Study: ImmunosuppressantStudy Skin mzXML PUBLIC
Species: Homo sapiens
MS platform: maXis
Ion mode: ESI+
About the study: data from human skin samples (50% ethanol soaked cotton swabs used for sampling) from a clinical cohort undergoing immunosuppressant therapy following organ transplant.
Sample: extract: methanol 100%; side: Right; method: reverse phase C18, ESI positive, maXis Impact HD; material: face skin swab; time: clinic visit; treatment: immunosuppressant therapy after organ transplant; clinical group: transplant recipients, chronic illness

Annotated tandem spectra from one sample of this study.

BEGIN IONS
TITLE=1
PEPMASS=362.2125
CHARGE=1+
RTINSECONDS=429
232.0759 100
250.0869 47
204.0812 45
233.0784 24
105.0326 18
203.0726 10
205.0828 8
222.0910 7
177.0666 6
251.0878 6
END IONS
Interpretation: Fragment formulas: 250.0869 C16H12NO2+, 232.0759 C16H10NO+. [M+H]+ of C24H27NO2: Octocrylene, CCCCC(CC)COC(=O)C(C#N)=C(c1ccccc1)c1ccccc1. Estimated probability 0.95.
Candidates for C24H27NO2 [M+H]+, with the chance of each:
Octocrylene, CCCCC(CC)COC(=O)C(C#N)=C(c1ccccc1)c1ccccc1, p=0.95
not listed, p=0.05

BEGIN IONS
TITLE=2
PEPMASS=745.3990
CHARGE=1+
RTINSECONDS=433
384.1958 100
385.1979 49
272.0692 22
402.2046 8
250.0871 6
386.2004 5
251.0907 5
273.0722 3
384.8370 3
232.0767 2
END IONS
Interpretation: Ion formula C48H54N2NaO4+; adduct and structure open. Class: Benzene and substituted derivatives. Estimated probability 0.92.

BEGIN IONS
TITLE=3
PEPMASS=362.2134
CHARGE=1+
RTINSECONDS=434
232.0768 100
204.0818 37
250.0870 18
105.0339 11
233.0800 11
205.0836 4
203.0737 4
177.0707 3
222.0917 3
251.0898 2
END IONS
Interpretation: [M+H]+ of Octocrylene (C24H27NO2); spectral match. CCCCC(CC)COC(=O)C(C#N)=C(c1ccccc1)c1ccccc1

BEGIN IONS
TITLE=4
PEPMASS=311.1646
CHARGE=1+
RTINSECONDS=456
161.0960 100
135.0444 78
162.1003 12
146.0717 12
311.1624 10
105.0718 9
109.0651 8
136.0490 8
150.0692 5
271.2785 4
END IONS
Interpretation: C20H22O3, seen as [M+H]+. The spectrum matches Avobenzone, c1cc(OC)ccc1C(=O)CC(=O)c1ccc(C(C)(C)C)cc1 (MSI level 2). (Phenylpropanoids and polyketides / Linear 1,3-diarylpropanoids)

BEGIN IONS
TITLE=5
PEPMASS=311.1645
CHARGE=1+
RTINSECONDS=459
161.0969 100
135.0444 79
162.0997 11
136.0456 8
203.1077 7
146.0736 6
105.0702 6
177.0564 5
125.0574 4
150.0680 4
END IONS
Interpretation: [M+H]+ of Avobenzone (C20H22O3); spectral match. c1cc(C(=O)CC(=O)c2ccc(OC)cc2)ccc1C(C)(C)C. Compound class: Linear 1,3-diarylpropanoids.

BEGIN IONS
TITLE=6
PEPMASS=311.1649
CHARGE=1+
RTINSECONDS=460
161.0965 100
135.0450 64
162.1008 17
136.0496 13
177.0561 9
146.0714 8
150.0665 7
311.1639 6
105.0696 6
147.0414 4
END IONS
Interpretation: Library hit: Avobenzone; C20H22O3; [M+H]+; COc1ccc(C(=O)CC(=O)c2ccc(C(C)(C)C)cc2)cc1.

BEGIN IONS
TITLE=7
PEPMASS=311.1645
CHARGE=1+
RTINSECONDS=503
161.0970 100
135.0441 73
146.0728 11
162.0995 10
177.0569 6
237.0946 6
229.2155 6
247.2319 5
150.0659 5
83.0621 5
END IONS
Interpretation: Level 2: Avobenzone | C20H22O3 | [M+H]+ | COc1ccc(C(=O)CC(=O)c2ccc(C(C)(C)C)cc2)cc1

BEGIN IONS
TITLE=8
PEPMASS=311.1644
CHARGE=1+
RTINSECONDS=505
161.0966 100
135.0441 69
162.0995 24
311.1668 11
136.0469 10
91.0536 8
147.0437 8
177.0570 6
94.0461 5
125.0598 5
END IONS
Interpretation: C20H22O3, seen as [M+H]+. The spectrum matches Avobenzone, COc1ccc(C(=O)CC(=O)c2ccc(C(C)(C)C)cc2)cc1 (MSI level 2). (Phenylpropanoids and polyketides / Linear 1,3-diarylpropanoids)

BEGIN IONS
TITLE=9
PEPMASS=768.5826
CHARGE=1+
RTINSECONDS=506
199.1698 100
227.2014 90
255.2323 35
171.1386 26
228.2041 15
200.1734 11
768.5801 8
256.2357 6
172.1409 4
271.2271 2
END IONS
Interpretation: Ion C40H82NO12+, likely [M+NH4]+ of C40H78O12; structure open. Class: Glycerolipids. Estimated probability 0.97.
Candidates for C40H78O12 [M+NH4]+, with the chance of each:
CCCCCCCCCCCC(=O)OCCOCCOCCOCCOCCOCCOCCOCCOCCOC(=O)CCCCCCCCC, p=0.44
CCCCCCCCCCCCCC(=O)OCCOCCOCCOCCOCCOCCOCCOCCOCCOC(=O)CCCCCCC (in silico), p=0.08
not listed, p=0.48

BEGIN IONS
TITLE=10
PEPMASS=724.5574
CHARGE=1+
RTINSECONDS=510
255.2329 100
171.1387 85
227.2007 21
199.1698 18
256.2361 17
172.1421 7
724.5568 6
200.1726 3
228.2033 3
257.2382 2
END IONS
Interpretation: Ion C38H78NO11+, likely [M+NH4]+ of C38H74O11; structure open. Class: Glycerolipids. Estimated probability 0.97.
Candidates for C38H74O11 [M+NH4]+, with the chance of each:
CCCCCCCCCCCCCC(=O)OCCOCCOCCOCCOCCOCCOCCOCCOC(=O)CCCCCCC (in silico), p=0.18
CCCCCCCCCCCC(=O)OCCOCCOCCOCCOCCOCCOCCOCCOC(=O)CCCCCCCCC, p=0.04
not listed, p=0.78

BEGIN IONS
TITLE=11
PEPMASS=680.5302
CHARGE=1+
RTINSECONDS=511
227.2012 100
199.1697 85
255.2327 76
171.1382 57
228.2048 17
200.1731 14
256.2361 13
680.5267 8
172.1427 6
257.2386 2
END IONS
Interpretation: Peaks explained: 255.2327 C16H31O2+, 227.2012 C14H27O2+, 199.1697 C12H23O2+, 171.1382 C10H19O2+. Ion C36H74NO10+, likely [M+NH4]+ of C36H70O10; structure open. Class: Fatty Acyls. Estimated probability 0.99.
Candidates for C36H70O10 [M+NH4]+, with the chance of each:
CCCCCCCCCCCC(=O)OCCOCCOCCOCCOCCOCCOCCOC(=O)CCCCCCCCC, p=0.50
CCCCCCCCCCCCCC(=O)OCCOCCOCCOCCOCCOCCOCCOC(=O)CCCCCCC (in silico), p=0.06
not listed, p=0.44

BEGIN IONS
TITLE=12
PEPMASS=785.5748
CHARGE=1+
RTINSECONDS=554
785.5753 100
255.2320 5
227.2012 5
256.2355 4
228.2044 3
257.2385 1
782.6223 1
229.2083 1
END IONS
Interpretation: Ion C42H82NaO11+, likely [M+Na]+ of C42H82O11; structure open. Class: Glycerolipids. This ion alone may not settle the call. Estimated probability 0.91.

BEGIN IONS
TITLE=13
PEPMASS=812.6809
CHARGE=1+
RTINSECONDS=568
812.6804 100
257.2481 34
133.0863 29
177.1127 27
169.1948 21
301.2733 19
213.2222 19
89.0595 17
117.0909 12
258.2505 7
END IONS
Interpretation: Fragment formulas: 301.2733 C18H37O3+, 257.2481 C16H33O2+, 213.2222 C14H29O+, 169.1948 C12H25+, 117.0909 C6H13O2+. Ion C44H94NO11+, likely [M+NH4]+ of C44H90O11; structure open. Estimated probability 0.91.
Candidates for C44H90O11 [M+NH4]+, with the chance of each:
CCCCCCCCCCCCOCCOCCOCCOCCOCCOCCOCCOCCOCCOCCOCCCCCCCCCCCC, p=0.48
not listed, p=0.52

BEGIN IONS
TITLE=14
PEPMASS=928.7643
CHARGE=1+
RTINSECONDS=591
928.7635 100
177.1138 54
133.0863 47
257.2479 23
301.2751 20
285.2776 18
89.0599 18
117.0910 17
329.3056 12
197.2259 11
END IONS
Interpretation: Ion formula C50H106NO13+; adduct and structure open. Class: Organooxygen compounds. Estimated probability 0.93.

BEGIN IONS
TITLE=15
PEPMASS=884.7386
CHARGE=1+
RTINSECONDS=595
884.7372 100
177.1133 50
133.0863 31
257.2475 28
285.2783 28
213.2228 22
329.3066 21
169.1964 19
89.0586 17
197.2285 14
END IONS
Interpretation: Ion C48H102NO12+, likely [M+NH4]+ of C48H98O12; structure open. Class: Organooxygen compounds. Estimated probability 0.93.
Candidates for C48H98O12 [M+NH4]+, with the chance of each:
CCCCCCCCCCCCCCOCCOCCOCCOCCOCCOCCOCCOCCOCCOCCOCCOCCCCCCCCCCCC (in silico), p=0.13
not listed, p=0.87
